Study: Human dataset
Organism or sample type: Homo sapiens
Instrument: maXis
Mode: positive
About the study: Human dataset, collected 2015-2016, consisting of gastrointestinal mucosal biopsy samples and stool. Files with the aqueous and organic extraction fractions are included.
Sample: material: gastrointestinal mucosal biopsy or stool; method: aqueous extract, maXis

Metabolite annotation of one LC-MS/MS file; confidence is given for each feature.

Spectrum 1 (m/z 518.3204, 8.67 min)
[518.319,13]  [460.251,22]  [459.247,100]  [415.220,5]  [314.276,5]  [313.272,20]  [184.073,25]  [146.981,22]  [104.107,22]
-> C24H50NO7P, [M+Na]+: LPC 16:0 or an isomer (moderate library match). Compound class: lysophosphatidylcholine.
Fragment ions: 104.107 C5H14NO+; 146.981 C2H5NaO4P+; 313.272 C19H37O3+; 415.220 C19H37NaO6P+; 459.247 C21H41NaO7P+; 518.319 C24H50NNaO7P+ precursor

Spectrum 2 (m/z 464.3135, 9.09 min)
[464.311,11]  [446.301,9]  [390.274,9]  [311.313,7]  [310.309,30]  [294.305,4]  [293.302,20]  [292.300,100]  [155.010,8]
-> [M+H]+ of LPE O-18:2, C23H46NO6P; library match, given at the level the spectrum supports. Double-bond position and branching are not determined. Class: ether lysophosphatidylethanolamine.
Fragment ions: 155.010 C3H8O5P+; 292.300 C20H38N+; 310.309 C20H40NO+; 390.274 C20H41NO4P+; 446.301 C23H45NO5P+; 464.311 C23H47NO6P+ precursor

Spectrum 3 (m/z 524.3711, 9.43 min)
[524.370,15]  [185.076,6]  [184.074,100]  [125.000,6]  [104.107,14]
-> Lipid: LPC 18:0 (C26H54NO7P, [M+H]+).
Fragment ions: 104.107 C5H14NO+; 125.000 C2H6O4P+; 524.370 C26H55NO7P+ precursor

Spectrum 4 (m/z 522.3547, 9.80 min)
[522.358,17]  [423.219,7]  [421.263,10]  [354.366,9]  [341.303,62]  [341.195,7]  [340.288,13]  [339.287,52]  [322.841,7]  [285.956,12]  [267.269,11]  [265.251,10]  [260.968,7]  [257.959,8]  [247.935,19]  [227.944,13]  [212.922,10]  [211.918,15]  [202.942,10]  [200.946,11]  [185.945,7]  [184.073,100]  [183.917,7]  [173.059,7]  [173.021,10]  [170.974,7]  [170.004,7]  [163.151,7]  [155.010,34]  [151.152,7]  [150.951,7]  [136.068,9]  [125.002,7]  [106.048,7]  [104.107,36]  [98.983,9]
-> [M+H]+ of LPC 18:1, C26H52NO7P (rule-based lipid annotation). Double-bond position and branching are not determined.
Fragment ions: 98.983 H4O4P+; 104.107 C5H14NO+; 155.010 C3H8O5P+; 173.059 C11H9O2+; 265.251 C18H33O+; 267.269 C18H35O+; 339.287 C21H39O3+; 341.303 C21H41O3+; 522.358 C26H53NO7P+ precursor
